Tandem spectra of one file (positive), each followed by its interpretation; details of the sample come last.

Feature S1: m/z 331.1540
+++, 30-100% | 109.065 [C7H9O+]; 117.070 [C9H9+]; 135.044 [C8H7O2+]; 149.060 [C9H9O2+]; 149.096 [C10H13O+]; 165.055 [C9H9O3+]; 173.060 [C11H9O2+]; 181.101 [C14H13+]; 199.075 [C13H11O2+]; 209.096 [C15H13O+]; 229.086 [C14H13O3+]; 230.094 [C14H14O3+•]; 239.107 [C16H15O2+]; 271.133 [C17H19O3+]
++, 5-30% | 59.049 [C3H7O+]; 145.065 [C10H9O+]; 171.080 [C12H11O+]; 197.060 [C13H9O2+]; 213.091 [C14H13O2+]; 213.127 [C15H17O+]; 215.070 [C13H11O3+]; 241.122 [C16H17O2+]
Call: Likely formula C19H22O5 ([M+H]+, ion C19H23O5+). Eluted at 11.2 min.

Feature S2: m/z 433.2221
+++, 30-100% | 181.086 [C10H13O3+]; 216.115 [C14H16O2+•]
++, 5-30% | 154.062; 166.063; 169.086 [C9H13O3+ (*c1cc(OC)c(OC)c(OC)c1)]; 173.096 [C12H13O+]; 194.094; 195.065 [C10H11O4+]; 195.102 [C11H15O3+]; 197.081 [C10H13O4+]; 209.117 [C12H17O3+]; 217.123 [C14H17O2+]; 232.110 [C14H16O3+•]; 247.133 [C15H19O3+]; 265.144 [C15H21O4+ (*C1OC(c2cc(OC)c(OC)c(OC)c2)C(C)C1C)]
+, 0-5% | 138.068; 168.078; 178.099; 180.078; 187.112 [C13H15O+]; 201.091 [C13H13O2+]; 217.086 [C13H13O3+]
Call: [M+H]+ of 3,4-dimethyl-2,5-bis(3,4,5-trimethoxyphenyl)oxolane (C24H32O7); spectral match. c1(OC)c(OC)cc(C2OC(c3cc(OC)c(OC)c(OC)c3)C(C)C2C)cc1OC. Belongs to Lignans, neolignans and related compounds > Furanoid lignans. Eluted at 11.1 min.

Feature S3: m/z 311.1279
+++, 30-100% | 131.085 [C10H11+]; 165.055 [C9H9O3+]
++, 5-30% | 67.054 [C5H7+]; 79.054 [C6H7+]; 91.054 [C7H7+]; 105.070 [C8H9+]; 129.070 [C10H9+]; 133.065 [C9H9O+]; 161.060 [C10H9O2+]; 178.078; 183.081 [C13H11O+]; 193.101 [C15H13+]; 195.081 [C14H11O+]; 210.104 [C15H14O+•]; 211.076 [C14H11O2+]; 212.084 [C14H12O2+•]; 221.096 [C16H13O+]; 223.076 [C15H11O2+]; 225.128 [C16H17O+]; 238.099 [C16H14O2+•]; 242.095; 253.123 [C17H17O2+]
Call: Best ion formula, uncertain: C19H19O4+. Eluted at 11.1 min.

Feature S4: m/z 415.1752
+++, 30-100% | 137.096 [C9H13O+]; 165.055 [C9H9O3+]; 165.091 [C10H13O2+]; 205.086 [C12H13O3+]; 211.097 [C11H15O4+]; 245.081 [C14H13O4+]
++, 5-30% | 85.028 [C4H5O2+]; 93.070 [C7H9+]; 95.086 [C7H11+]; 133.065 [C9H9O+]; 135.044 [C8H7O2+]; 147.044 [C9H7O2+]; 173.060 [C11H9O2+]; 179.071 [C10H11O3+]; 183.065 [C9H11O4+]; 193.086 [C11H13O3+]; 196.073 [C10H12O4+•]; 216.115 [C14H16O2+•]; 219.066 [C12H11O4+]; 233.097 [C17H13O+]; 271.133 [C17H19O3+]; 282.089 [C17H14O4+•]
Call: Best ion formula, uncertain: C23H27O7+. Eluted at 11.2 min.

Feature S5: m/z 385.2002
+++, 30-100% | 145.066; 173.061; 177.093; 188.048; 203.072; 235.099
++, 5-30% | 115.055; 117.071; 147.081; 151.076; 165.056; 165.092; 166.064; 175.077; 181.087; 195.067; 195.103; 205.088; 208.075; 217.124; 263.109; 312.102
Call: No confident match or formula. Eluted at 11.1 min.

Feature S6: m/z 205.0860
+++, 30-100% | 115.054 [C9H7+]; 117.070 [C9H9+]; 143.049 [C10H7O+]
++, 5-30% | 91.054 [C7H7+]; 119.085 [C9H11+]; 132.057; 145.065 [C10H9O+]; 147.044 [C9H7O2+]; 147.080 [C10H11O+]
+, 0-5% | 55.018; 79.054; 89.038; 103.054; 104.062; 107.049; 117.033; 128.062; 129.070; 131.049; 135.044; 173.060; 175.076
Call: Ion formula C12H13O3+; adduct and structure open. Possibly an in-source product of S4. Eluted at 11.2 min.

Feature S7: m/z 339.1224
+++, 30-100% | 135.044 [C8H7O2+]; 149.023 [C8H5O3+]; 149.060 [C9H9O2+]; 151.075 [C9H11O2+]; 165.055 [C9H9O3+]; 167.107; 173.060 [C11H9O2+]; 192.042 [C10H8O4+•]
++, 5-30% | 67.054 [C5H7+]; 91.054 [C7H7+]; 131.086 [C10H11+]; 135.080 [C9H11O+]; 139.076 [C8H11O2+]; 143.049 [C10H7O+]; 159.081 [C11H11O+]; 165.091 [C10H13O2+]; 193.101 [C15H13+]; 203.107 [C13H15O2+]; 212.084; 239.071 [C15H11O3+]; 253.123 [C17H17O2+]; 265.086 [C17H13O3+]
Call: Best ion formula, uncertain: C20H19O5+. Eluted at 11.1 min.

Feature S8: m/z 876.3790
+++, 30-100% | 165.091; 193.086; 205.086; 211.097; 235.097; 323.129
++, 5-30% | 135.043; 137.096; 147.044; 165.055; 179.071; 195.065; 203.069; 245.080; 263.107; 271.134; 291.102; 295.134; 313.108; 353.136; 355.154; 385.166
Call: Not annotated. Eluted at 11.2 min.

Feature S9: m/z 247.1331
+++, 30-100% | 173.096 [C12H13O+]; 201.091 [C13H13O2+]; 216.115 [C14H16O2+•]
++, 5-30% | 171.080 [C12H11O+]; 187.112 [C13H15O+]; 189.091 [C12H13O2+]; 202.099; 217.086 [C13H13O3+]; 232.109 [C14H16O3+•]
+, 0-5% | 143.085; 145.101 [C11H13+]; 157.101; 158.073; 172.088; 185.059; 185.096; 186.104; 187.075; 200.083; 201.069; 216.140; 217.123
Call: Ion formula C15H19O3+; adduct and structure open. Likely class: Naphthalenes. Eluted at 11.2 min.

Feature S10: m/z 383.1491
+++, 30-100% | 135.044 [C8H7O2+]; 149.060 [C9H9O2+]; 151.039 [C8H7O3+]; 165.055 [C9H9O3+]; 191.107 [C12H15O2+]; 205.101 [C16H13+]; 233.097 [C17H13O+]
++, 5-30% | 123.044 [C7H7O2+]; 131.086 [C10H11+]; 147.081 [C10H11O+]; 159.081 [C11H11O+]; 163.112 [C11H15O+]; 212.083 [C14H12O2+•]; 223.076 [C15H11O2+]; 223.112 [C16H15O+]; 239.071 [C15H11O3+]; 240.078 [C15H12O3+•]; 245.081 [C14H13O4+]; 253.086 [C16H13O3+]; 253.122 [C17H17O2+]; 263.107 [C18H15O2+]; 281.118 [C18H17O3+]
Call: Best ion formula, uncertain: C22H23O6+. Eluted at 11.2 min.

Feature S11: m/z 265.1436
+++, 30-100% | 59.049 [C3H7O+]; 166.063 [C9H10O3+•]; 173.096 [C12H13O+]; 181.086 [C10H13O3+]; 201.091 [C13H13O2+]; 216.115 [C14H16O2+•]
++, 5-30% | 132.057; 136.052; 148.052; 175.076 [C11H11O2+]; 176.083 [C11H12O2+•]; 189.091 [C12H13O2+]; 190.099 [C12H14O2+•]; 191.070 [C11H11O3+]; 191.107 [C12H15O2+]; 192.078 [C11H12O3+•]; 202.099; 206.094 [C12H14O3+•]; 207.102 [C12H15O3+]; 217.086 [C13H13O3+]; 232.110 [C14H16O3+•]
+, 0-5% | 154.062
Call: Ion formula C15H21O4+; adduct and structure open. Eluted at 11.2 min.

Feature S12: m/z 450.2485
+++, 30-100% | 169.086 [C9H13O3+ (*c1cc(OC)c(OC)c(OC)c1)]; 181.086 [C10H13O3+]; 216.115 [C14H16O2+•]; 232.110 [C14H16O3+•]; 247.133 [C15H19O3+]
++, 5-30% | 151.075 [C9H11O2+]; 154.062; 165.091; 166.062; 173.096 [C12H13O+]; 182.089; 183.092; 193.086 [C11H13O3+]; 194.090; 195.101 [C11H15O3+]; 197.081 [C10H13O4+]; 209.117 [C12H17O3+]; 217.123 [C14H17O2+]; 225.112 [C12H17O4+]; 265.143 [C15H21O4+ (*C1OC(c2cc(OC)c(OC)c(OC)c2)C(C)C1C)]; 331.149; 332.152
Call: C24H32O7, seen as [M+NH4]+. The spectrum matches 3,4-dimethyl-2,5-bis(3,4,5-trimethoxyphenyl)oxolane, COc1c(OC)cc(C2OC(c3cc(OC)c(OC)c(OC)c3)C(C)C2C)cc1OC (MSI level 2). Class: Lignans, neolignans and related compounds > Furanoid lignans. Eluted at 11.2 min.

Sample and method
Source: Piper
Mass spectrometer: Orbitrap ID-X
Preparation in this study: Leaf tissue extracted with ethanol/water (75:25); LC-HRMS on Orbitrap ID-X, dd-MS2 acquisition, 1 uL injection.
Study design: Twenty-seven Piper species were profiled by untargeted LC-HRMS to survey their chemistry, especially alkaloids. Leaf extracts were analysed in data-dependent acquisition mode. Each run is a different species.
Method: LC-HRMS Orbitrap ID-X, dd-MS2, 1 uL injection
Material: leaf
Extract: ethanol/water 75:25
Study: Piper Plants LC-HRMS Screening
